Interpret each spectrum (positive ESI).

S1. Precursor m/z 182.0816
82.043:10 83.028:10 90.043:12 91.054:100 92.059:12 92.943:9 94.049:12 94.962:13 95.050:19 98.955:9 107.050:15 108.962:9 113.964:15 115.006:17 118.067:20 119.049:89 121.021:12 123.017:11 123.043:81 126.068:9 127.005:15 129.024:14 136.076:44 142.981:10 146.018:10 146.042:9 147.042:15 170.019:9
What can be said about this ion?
Ion formula C9H12NO3+; adduct and structure open. Eluted at 0.4 min.
Assigned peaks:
  91.054 C7H7+ (loss of C2H5NO3)
  94.049 C2H8NO3+ (loss of C7H4)
  95.050 C6H7O+ (loss of C3H5NO2)
  107.050 C7H7O+ (loss of C2H5NO2)
  119.049 C8H7O+ (loss of CH5NO2)
  123.043 C7H7O2+ (loss of C2H5NO)
  136.076 C8H10NO+ (loss of CH2O2)
Ranked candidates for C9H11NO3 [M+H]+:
  Tyrosine, NC(Cc1ccc(O)cc1)C(=O)O, p=10%
  3-Hydroxyphenylalanine, NC(Cc1cccc(O)c1)C(=O)O, p=4%
  o-Tyrosine, NC(Cc1ccccc1O)C(=O)O, p=3%
  not listed, p=83%

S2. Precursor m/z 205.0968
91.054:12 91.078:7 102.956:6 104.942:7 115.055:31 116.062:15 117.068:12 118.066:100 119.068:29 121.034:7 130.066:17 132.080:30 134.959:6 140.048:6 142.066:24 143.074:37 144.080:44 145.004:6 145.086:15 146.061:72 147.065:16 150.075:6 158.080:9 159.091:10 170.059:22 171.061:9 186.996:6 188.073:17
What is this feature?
Tentative: Tryptophan (C11H12N2O2, [M+H]+), NC(Cc1c[nH]c2ccccc12)C(=O)O, or a close isomer. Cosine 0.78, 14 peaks. Eluted at 1.0 min.
Assigned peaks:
  91.054 C7H7+
  115.055 C9H7+ (loss of C2H6N2O2)
  118.066 C8H8N+ (loss of C3H5NO2)
  130.066 C9H8N+ (loss of C2H5NO2)
  132.080 C9H10N+ (loss of C2H3NO2)
  142.066 C10H8N+ (loss of CH5NO2)
  144.080 C10H10N+ (loss of CH3NO2)
  146.061 C9H8NO+ (loss of C2H5NO)
  159.091 C10H11N2+ (loss of CH2O2)
  170.059 C11H8NO+ (loss of H2O + NH3)

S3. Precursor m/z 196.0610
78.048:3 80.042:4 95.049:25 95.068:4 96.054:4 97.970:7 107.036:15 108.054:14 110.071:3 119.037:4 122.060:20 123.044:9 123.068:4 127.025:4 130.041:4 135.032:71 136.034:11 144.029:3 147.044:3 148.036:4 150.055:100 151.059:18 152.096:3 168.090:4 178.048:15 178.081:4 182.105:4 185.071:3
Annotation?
C9H10NO4+; most likely C9H9NO4 as [M+H]+. No structure assigned. Eluted at 2.7 min.
Assigned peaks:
  95.049 C6H7O+
  122.060 C7H8NO+ (loss of C2H2O3)
  123.044 C7H7O2+ (loss of C2H3NO2)
  150.055 C8H8NO2+ (loss of CH2O2)
Ranked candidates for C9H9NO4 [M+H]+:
  2-Hydroxy-7-methoxy-2H-1,4-benzoxazin-3(4H)-one, COc1ccc2c(c1)OC(O)C(=O)N2, p=29%
  not listed, p=71%

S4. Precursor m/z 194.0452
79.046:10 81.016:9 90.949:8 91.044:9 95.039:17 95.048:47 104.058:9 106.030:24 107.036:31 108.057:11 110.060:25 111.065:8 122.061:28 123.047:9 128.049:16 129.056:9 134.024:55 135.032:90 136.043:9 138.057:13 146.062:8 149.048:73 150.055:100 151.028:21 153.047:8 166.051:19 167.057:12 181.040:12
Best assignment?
Tentative composition C9H8NO4+. Eluted at 2.8 min.
Assigned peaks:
  106.030 C6H4NO+ (loss of C3H4O3)
  110.060 C6H8NO+ (loss of C3O3)
  122.061 C7H8NO+ (loss of C2O3)
  134.024 C7H4NO2+ (loss of C2H4O2)
  150.055 C8H8NO2+ (loss of CO2)
  166.051 C8H8NO3+ (loss of CO)

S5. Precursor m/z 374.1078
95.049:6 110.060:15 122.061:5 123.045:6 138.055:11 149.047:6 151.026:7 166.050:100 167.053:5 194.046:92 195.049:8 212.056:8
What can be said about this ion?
C15H19NO10, [M+H]+: DIMBOA + O-Hex or an isomer (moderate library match). COc1ccc2c(c1)OC(OC1OC(CO)C(O)C(O)C1O)C(=O)N2O. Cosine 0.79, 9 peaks. Eluted at 2.8 min.
Assigned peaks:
  95.049 C6H7O+
  110.060 C6H8NO+
  122.061 C7H8NO+
  123.045 C7H7O2+
  138.055 C7H8NO2+
  166.050 C8H8NO3+
  194.046 C9H8NO4+
  212.056 C9H10NO5+

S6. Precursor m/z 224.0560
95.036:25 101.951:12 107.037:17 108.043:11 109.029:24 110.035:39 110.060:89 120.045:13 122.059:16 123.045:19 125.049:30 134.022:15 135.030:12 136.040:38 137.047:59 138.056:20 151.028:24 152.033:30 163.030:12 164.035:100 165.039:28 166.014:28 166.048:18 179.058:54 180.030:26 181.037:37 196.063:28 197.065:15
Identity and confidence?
Ion formula C10H10NO5+; adduct and structure open. Eluted at 2.8 min.
Assigned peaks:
  108.043 C6H6NO+
  109.029 C6H5O2+
  110.060 C6H8NO+
  120.045 C7H6NO+
  122.059 C7H8NO+
  123.045 C7H7O2+
  136.040 C7H6NO2+ (loss of C3H4O3)
  138.056 C7H8NO2+ (loss of C3H2O3)
  152.033 C7H6NO3+ (loss of C3H4O2)
  164.035 C8H6NO3+ (loss of C2H4O2)
  166.014 C7H4NO4+ (loss of C3H6O)
  180.030 C8H6NO4+ (loss of C2H4O)

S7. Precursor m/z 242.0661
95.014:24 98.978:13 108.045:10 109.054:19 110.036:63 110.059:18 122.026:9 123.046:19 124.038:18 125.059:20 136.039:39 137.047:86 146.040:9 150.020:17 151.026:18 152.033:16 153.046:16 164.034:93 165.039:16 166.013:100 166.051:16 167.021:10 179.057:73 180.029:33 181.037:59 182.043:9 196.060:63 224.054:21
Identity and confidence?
C10H12NO6+; most likely C10H11NO6 as [M+H]+. No structure assigned. Eluted at 2.8 min.
Assigned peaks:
  95.014 C5H3O2+
  108.045 C6H6NO+
  125.059 C7H9O2+
  136.039 C7H6NO2+
  164.034 C8H6NO3+ (loss of C2H6O3)
  166.013 C7H4NO4+ (loss of C3H8O2)
  166.051 C8H8NO3+ (loss of C2H4O3)
  180.029 C8H6NO4+ (loss of C2H6O2)
  196.060 C9H10NO4+ (loss of CH2O2)
  224.054 C10H10NO5+ (loss of H2O)

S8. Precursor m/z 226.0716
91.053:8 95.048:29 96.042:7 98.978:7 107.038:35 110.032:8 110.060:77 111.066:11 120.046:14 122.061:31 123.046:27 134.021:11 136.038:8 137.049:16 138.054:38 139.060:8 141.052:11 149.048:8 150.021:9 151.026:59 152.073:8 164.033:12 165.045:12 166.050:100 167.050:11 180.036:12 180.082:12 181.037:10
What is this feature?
C10H12NO5+; most likely C10H11NO5 as [M+H]+. No structure assigned. Eluted at 3.2 min.
Assigned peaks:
  91.053 C7H7+
  95.048 C6H7O+
  110.060 C6H8NO+
  122.061 C7H8NO+
  138.054 C7H8NO2+ (loss of C3H4O3)
  166.050 C8H8NO3+ (loss of C2H4O2)

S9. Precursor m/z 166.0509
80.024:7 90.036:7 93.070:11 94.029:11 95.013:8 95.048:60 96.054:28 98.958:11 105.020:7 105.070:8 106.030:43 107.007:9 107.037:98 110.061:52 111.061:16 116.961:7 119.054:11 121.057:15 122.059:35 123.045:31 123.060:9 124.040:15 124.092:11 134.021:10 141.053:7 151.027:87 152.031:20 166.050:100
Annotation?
C8H8NO3+; most likely C8H7NO3 as [M+H]+. No structure assigned. Eluted at 3.2 min.
Assigned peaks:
  94.029 C5H4NO+ (loss of C3H4O2)
  95.013 C5H3O2+ (loss of C3H5NO)
  95.048 C6H7O+ (loss of C2HNO2)
  106.030 C6H4NO+ (loss of C2H4O2)
  110.061 C6H8NO+ (loss of C2O2)
  122.059 C7H8NO+ (loss of CO2)
  123.045 C7H7O2+ (loss of HNCO)
  124.040 C6H6NO2+ (loss of C2H2O)
  166.050 C8H8NO3+ precursor
Ranked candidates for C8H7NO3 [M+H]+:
  Coixol, COc1ccc2nc(O)oc2c1, p=21%
  5-methoxy-3H-1,3-benzoxazol-2-one, COc1ccc2oc(=O)[nH]c2c1, p=6%
  not listed, p=73%

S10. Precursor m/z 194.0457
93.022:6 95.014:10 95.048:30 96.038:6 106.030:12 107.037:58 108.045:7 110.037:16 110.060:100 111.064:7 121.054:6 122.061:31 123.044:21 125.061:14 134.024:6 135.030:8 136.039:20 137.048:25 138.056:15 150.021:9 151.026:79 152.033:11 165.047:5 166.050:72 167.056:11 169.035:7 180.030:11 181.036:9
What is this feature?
Ion formula C9H8NO4+; adduct and structure open. Eluted at 3.2 min.
Assigned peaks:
  95.014 C5H3O2+ (loss of C4H5NO2)
  95.048 C6H7O+ (loss of C3HNO3)
  106.030 C6H4NO+ (loss of C3H4O3)
  108.045 C6H6NO+ (loss of C3H2O3)
  110.060 C6H8NO+ (loss of C3O3)
  122.061 C7H8NO+ (loss of C2O3)
  123.044 C7H7O2+ (loss of C2HNO2)
  134.024 C7H4NO2+ (loss of C2H4O2)
  136.039 C7H6NO2+ (loss of C2H2O2)
  138.056 C7H8NO2+ (loss of C2O2)
  152.033 C7H6NO3+ (loss of C2H2O)
  166.050 C8H8NO3+ (loss of CO)
  180.030 C8H6NO4+ (loss of CH2)
Ranked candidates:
  DIMBOA, COc1ccc2c(c1)OC(O)C(=O)N2O as [M+H-H2O]+, p=22%
  4-methoxy-2-oxo-3H-1,3-benzoxazole-7-carbaldehyde, COc1ccc(C=O)c2oc(=O)[nH]c12 as [M+H]+, p=4%
  7-methoxy-4H-1,4-benzoxazine-2,3-dione, COc1ccc2[nH]c(=O)c(=O)oc2c1 as [M+H]+, p=3%
  not listed, p=71%

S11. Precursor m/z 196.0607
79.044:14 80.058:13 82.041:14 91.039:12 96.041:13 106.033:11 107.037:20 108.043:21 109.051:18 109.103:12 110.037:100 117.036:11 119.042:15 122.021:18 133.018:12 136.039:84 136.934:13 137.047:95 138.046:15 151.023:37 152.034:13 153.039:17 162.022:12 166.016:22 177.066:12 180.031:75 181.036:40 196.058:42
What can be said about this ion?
C9H10NO4+; most likely C9H9NO4 as [M+H]+. No structure assigned. Eluted at 3.3 min.
Assigned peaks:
  91.039 C3H7O3+
  108.043 C6H6NO+ (loss of C3H4O3)
  136.039 C7H6NO2+ (loss of C2H4O2)
  152.034 C7H6NO3+ (loss of C2H4O)
  180.031 C8H6NO4+ (loss of CH4)
Ranked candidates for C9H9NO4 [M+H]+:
  5,6-dimethoxy-3H-1,3-benzoxazol-2-one, COc1cc2[nH]c(=O)oc2cc1OC, p=13%
  2-Hydroxy-6,7-dimethoxybenzoxazole, COc1ccc2[nH]c(=O)oc2c1OC, p=7%
  4,5-dimethoxy-3H-1,3-benzoxazol-2-one, COc1ccc2oc(=O)[nH]c2c1OC, p=6%
  not listed, p=74%

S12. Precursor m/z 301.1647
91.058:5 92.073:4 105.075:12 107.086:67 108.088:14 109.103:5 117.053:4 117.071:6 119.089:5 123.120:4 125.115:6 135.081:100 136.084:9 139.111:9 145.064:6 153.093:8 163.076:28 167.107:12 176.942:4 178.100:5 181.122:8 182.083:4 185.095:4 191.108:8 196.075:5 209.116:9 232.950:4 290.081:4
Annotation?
C15H25O6+; most likely C15H24O6 as [M+H]+. No structure assigned. Eluted at 5.7 min.
Assigned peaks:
  107.086 C8H11+
  109.103 C8H13+
  117.071 C9H9+
  135.081 C9H11O+
  139.111 C9H15O+
  145.064 C10H9O+
  153.093 C9H13O2+
  163.076 C10H11O2+
  167.107 C10H15O2+
  181.122 C11H17O2+
  191.108 C12H15O2+

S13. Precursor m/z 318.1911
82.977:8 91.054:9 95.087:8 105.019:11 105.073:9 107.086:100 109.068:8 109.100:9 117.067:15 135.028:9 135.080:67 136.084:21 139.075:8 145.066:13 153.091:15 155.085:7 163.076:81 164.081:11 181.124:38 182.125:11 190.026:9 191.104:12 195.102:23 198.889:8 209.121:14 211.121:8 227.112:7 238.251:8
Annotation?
Ion formula C15H28NO6+; adduct and structure open. Another ion of the same compound would help confirm this. Eluted at 5.7 min.
Assigned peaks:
  91.054 C7H7+
  95.087 C7H11+
  105.019 C3H5O4+
  107.086 C8H11+
  135.028 C4H7O5+
  135.080 C9H11O+
  139.075 C8H11O2+
  145.066 C10H9O+
  153.091 C9H13O2+
  155.085 C12H11+
  163.076 C10H11O2+
  181.124 C11H17O2+

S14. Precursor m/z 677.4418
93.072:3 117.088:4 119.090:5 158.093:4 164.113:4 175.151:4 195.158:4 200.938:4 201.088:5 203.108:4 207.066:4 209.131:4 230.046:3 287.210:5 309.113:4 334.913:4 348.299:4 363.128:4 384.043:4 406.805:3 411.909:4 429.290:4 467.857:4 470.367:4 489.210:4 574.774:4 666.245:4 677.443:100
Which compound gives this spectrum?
Not annotated. Eluted at 6.0 min.

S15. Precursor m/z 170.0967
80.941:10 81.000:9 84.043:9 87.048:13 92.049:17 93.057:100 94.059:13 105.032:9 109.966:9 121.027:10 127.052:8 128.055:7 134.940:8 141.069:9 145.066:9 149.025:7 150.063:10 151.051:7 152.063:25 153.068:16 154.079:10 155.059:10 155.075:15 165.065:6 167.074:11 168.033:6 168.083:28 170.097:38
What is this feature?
Ion formula C12H12N+; adduct and structure open. Eluted at 6.1 min.
Assigned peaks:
  92.049 C6H6N+ (loss of C6H6)
  141.069 C11H9+ (loss of CH3N)
  170.097 C12H12N+ precursor

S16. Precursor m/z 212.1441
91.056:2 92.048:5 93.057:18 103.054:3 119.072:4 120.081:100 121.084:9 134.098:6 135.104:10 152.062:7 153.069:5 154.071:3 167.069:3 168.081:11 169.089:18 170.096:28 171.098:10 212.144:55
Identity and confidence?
C15H18N+; most likely C15H17N as [M+H]+. No structure assigned. Eluted at 7.1 min.
Assigned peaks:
  92.048 C6H6N+
  120.081 C8H10N+ (loss of C7H8)
  134.098 C9H12N+ (loss of C6H6)
  153.069 C12H9+ (loss of C3H9N)
  168.081 C12H10N+ (loss of C3H8)
  170.096 C12H12N+ (loss of C3H6)
  212.144 C15H18N+ precursor
Ranked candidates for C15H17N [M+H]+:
  N-phenyl-4-propan-2-ylaniline, CC(C)c1ccc(Nc2ccccc2)cc1, p=59%
  not listed, p=41%

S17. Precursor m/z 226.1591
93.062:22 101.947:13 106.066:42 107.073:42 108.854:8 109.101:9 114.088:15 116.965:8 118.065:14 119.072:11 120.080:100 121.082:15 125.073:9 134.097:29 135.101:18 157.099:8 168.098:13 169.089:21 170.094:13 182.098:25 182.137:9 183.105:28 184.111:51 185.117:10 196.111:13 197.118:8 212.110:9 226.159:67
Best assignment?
Ion formula C16H20N+; adduct and structure open. Eluted at 7.5 min.
Assigned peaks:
  106.066 C7H8N+
  109.101 C8H13+
  118.065 C8H8N+
  120.080 C8H10N+
  134.097 C9H12N+ (loss of C7H8)
  184.111 C13H14N+ (loss of C3H6)
  196.111 C14H14N+ (loss of C2H6)
  226.159 C16H20N+ precursor

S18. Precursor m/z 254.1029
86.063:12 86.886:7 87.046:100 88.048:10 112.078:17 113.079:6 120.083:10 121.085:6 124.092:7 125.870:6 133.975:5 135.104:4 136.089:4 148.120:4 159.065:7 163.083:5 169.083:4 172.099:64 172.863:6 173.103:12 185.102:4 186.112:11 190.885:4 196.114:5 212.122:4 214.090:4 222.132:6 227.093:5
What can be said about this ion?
Not annotated. Eluted at 9.5 min.

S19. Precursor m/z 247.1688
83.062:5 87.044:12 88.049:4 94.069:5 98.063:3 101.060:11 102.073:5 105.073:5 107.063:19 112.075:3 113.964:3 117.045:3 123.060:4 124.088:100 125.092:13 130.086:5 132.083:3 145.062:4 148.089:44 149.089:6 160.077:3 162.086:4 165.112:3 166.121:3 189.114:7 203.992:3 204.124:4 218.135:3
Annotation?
Ion formula C16H23O2+; adduct and structure open. Eluted at 9.9 min.
Assigned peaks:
  87.044 C4H7O2+
  101.060 C5H9O2+

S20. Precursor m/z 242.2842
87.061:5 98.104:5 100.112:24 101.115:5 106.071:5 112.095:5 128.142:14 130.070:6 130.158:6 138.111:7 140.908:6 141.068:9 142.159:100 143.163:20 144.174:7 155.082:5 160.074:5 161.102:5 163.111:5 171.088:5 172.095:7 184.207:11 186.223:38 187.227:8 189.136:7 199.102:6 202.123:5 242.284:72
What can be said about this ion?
Ion formula C16H36N+; adduct and structure open. Likely class: Organonitrogen compounds. Eluted at 11.0 min.
Assigned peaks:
  100.112 C6H14N+
  142.159 C9H20N+
  144.174 C9H22N+ (loss of C7H14)
  184.207 C12H26N+ (loss of C4H10)
  186.223 C12H28N+ (loss of C4H8)
  242.284 C16H36N+ precursor

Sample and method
Sample origin: Zea mays
Instrument: maXis
Preparation in this study: Rhizosphere extracted with 80% methanol; maXis QTOF, C18 column, positive mode, 5 µL injection.
Treatment: LB only (control)
Extract: 80% methanol
Material: maize rhizosphere
Method: C18 column, positive mode, maXis
Project: 2015 10 05 BacilliInteractions
MassIVE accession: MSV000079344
